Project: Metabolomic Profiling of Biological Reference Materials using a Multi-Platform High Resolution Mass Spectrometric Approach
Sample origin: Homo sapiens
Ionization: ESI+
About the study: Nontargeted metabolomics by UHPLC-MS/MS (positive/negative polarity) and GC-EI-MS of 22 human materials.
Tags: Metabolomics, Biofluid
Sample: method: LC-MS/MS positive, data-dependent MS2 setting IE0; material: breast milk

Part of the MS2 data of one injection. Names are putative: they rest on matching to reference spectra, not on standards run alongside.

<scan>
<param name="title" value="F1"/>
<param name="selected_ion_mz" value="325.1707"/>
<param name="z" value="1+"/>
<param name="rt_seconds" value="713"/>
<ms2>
  <Peak productMz="325.171" relInt="999" annotation="C20H22FN2O+ precursor"/>
  <Peak productMz="262.102" relInt="254" annotation="C18H13FN+ (C2H9NO lost)"/>
  <Peak productMz="109.045" relInt="236" annotation="C7H6F+ fluorobenzyl"/>
  <Peak productMz="116.050" relInt="30" annotation="C8H6N+"/>
  <Peak productMz="280.113" relInt="26" annotation="C18H15FNO+ (C2H7N lost)"/>
  <Peak productMz="307.161" relInt="23" annotation="C20H20FN2+ (H2O lost)"/>
  <Peak productMz="166.065" relInt="20" annotation="C12H8N+"/>
  <Peak productMz="58.065" relInt="20" annotation="C3H8N+ dimethyliminium"/>
  <Peak productMz="234.071" relInt="19"/>
  <Peak productMz="156.081" relInt="9" annotation="C11H10N+"/>
  <Peak productMz="262.131" relInt="7"/>
  <Peak productMz="242.097" relInt="5"/>
  <Peak productMz="247.079" relInt="5"/>
  <Peak productMz="221.062" relInt="5"/>
  <Peak productMz="238.066" relInt="5"/>
</ms2>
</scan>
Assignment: Neutral formula C20H21FN2O ([M+H]+); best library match Citalopram, SMILES CN(C)CCCC1(c2ccc(F)cc2)OCc2cc(C#N)ccc21. (Benzenoids / Benzene and substituted derivatives)

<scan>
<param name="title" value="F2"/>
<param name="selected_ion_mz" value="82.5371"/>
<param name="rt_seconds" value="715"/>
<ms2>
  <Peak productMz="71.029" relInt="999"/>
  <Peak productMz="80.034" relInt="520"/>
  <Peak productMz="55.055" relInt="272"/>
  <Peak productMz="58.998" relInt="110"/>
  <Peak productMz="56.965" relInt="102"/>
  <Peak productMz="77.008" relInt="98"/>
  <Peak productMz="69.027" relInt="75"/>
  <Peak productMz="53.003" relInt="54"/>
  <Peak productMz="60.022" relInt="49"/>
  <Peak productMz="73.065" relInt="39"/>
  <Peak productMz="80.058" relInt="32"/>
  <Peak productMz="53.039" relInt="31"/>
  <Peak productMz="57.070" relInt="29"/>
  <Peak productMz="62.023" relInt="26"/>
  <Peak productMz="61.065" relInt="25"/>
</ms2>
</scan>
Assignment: No confident match or formula.

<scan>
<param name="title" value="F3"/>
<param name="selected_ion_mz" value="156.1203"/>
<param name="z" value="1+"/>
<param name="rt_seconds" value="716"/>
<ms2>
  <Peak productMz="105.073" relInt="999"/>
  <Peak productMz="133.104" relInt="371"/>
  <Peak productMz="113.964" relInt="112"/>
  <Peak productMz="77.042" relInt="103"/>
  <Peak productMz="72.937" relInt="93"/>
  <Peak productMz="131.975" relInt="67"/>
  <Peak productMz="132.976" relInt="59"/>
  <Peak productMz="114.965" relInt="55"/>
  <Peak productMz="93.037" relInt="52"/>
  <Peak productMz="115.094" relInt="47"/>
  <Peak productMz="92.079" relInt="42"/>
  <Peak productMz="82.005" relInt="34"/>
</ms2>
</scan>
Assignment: Unassigned.

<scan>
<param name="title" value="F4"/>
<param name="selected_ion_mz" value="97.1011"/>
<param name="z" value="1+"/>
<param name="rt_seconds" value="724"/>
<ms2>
  <Peak productMz="55.055" relInt="999" annotation="C4H7+ (C3H6 lost)"/>
  <Peak productMz="69.070" relInt="107" annotation="C5H9+ (C2H4 lost)"/>
  <Peak productMz="56.050" relInt="64"/>
  <Peak productMz="69.034" relInt="55"/>
  <Peak productMz="79.054" relInt="53"/>
  <Peak productMz="55.935" relInt="50"/>
  <Peak productMz="97.101" relInt="39" annotation="C7H13+ precursor"/>
  <Peak productMz="53.039" relInt="27"/>
</ms2>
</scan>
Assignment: Composition C7H13+; not identified further.

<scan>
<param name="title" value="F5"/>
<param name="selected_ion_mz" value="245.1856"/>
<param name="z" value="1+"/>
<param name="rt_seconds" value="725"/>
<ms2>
  <Peak productMz="245.186" relInt="999" annotation="C12H25N2O3+ precursor"/>
  <Peak productMz="184.170" relInt="295" annotation="C11H22NO+ (CH3NO2 lost)"/>
  <Peak productMz="87.055" relInt="213" annotation="C3H7N2O+"/>
  <Peak productMz="89.034" relInt="187" annotation="C2H5N2O2+"/>
  <Peak productMz="61.040" relInt="169"/>
  <Peak productMz="156.174" relInt="133" annotation="C10H22N+ (C2H3NO3 lost)"/>
  <Peak productMz="71.086" relInt="96" annotation="C5H11+"/>
  <Peak productMz="141.127" relInt="82" annotation="C9H17O+"/>
  <Peak productMz="85.040" relInt="56" annotation="C3H5N2O+"/>
  <Peak productMz="149.133" relInt="44" annotation="C11H17+ (CH8N2O3 lost)"/>
  <Peak productMz="81.070" relInt="43" annotation="C6H9+"/>
  <Peak productMz="164.863" relInt="40"/>
  <Peak productMz="79.969" relInt="35"/>
</ms2>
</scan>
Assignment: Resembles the [M+NH4]+ spectrum of prima-1 (O=C1C2CCN(CC2)C1(CO)CO, m/z 203.1390); the precursor differs by +C3H6. (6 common, 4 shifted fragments) Likely C12H21NO3, observed as [M+NH4]+. The scaffold is a hypothesis.

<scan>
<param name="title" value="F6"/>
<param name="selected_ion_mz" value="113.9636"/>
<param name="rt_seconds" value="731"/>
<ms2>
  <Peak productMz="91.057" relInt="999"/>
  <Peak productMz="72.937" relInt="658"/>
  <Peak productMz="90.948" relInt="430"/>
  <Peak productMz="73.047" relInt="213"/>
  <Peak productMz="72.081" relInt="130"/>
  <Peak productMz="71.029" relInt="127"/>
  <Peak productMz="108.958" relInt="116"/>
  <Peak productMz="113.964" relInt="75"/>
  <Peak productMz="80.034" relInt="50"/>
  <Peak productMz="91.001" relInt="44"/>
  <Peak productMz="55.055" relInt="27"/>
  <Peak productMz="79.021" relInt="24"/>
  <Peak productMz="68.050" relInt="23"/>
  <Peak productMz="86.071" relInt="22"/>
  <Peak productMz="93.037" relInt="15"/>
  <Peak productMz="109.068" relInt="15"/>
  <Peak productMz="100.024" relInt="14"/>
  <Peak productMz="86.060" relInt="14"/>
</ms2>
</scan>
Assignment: Unassigned.

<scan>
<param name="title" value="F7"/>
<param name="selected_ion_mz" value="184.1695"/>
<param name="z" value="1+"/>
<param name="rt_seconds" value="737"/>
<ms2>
  <Peak productMz="184.169" relInt="999" annotation="C11H22NO+ precursor"/>
  <Peak productMz="167.143" relInt="558" annotation="C11H19O+ (NH3 lost)"/>
  <Peak productMz="149.133" relInt="527" annotation="C11H17+ (H2O + NH3 lost)"/>
  <Peak productMz="83.085" relInt="386" annotation="C6H11+"/>
  <Peak productMz="69.070" relInt="255" annotation="C5H9+"/>
  <Peak productMz="86.096" relInt="169" annotation="C5H12N+ (C6H10O lost)"/>
  <Peak productMz="100.076" relInt="167" annotation="C5H10NO+ (C6H12 lost)"/>
  <Peak productMz="114.092" relInt="143" annotation="C6H12NO+ (C5H10 lost)"/>
  <Peak productMz="111.080" relInt="133" annotation="C7H11O+ (C4H11N lost)"/>
  <Peak productMz="81.070" relInt="115" annotation="C6H9+"/>
  <Peak productMz="107.086" relInt="103" annotation="C8H11+ (C3H11NO lost)"/>
  <Peak productMz="57.070" relInt="103" annotation="C4H9+"/>
  <Peak productMz="109.101" relInt="100" annotation="C8H13+ (C3H9NO lost)"/>
  <Peak productMz="95.085" relInt="98" annotation="C7H11+ (C4H11NO lost)"/>
  <Peak productMz="86.060" relInt="89" annotation="C4H8NO+ (C7H14 lost)"/>
  <Peak productMz="97.065" relInt="89" annotation="C6H9O+ (C5H13N lost)"/>
  <Peak productMz="125.096" relInt="75" annotation="C8H13O+ (C3H9N lost)"/>
  <Peak productMz="121.101" relInt="72" annotation="C9H13+ (C2H9NO lost)"/>
</ms2>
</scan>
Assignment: Composition C11H22NO+; not identified further.

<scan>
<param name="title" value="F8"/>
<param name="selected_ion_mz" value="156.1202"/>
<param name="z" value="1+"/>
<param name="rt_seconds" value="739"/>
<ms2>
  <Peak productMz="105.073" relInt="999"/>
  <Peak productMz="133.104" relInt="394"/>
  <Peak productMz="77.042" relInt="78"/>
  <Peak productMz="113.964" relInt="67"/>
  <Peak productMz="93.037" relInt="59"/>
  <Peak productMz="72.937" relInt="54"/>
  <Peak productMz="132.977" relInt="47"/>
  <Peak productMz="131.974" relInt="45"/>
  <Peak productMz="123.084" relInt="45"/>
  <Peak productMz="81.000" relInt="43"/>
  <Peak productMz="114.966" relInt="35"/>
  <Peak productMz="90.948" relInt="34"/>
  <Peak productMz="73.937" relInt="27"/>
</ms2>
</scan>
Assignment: Not annotated.
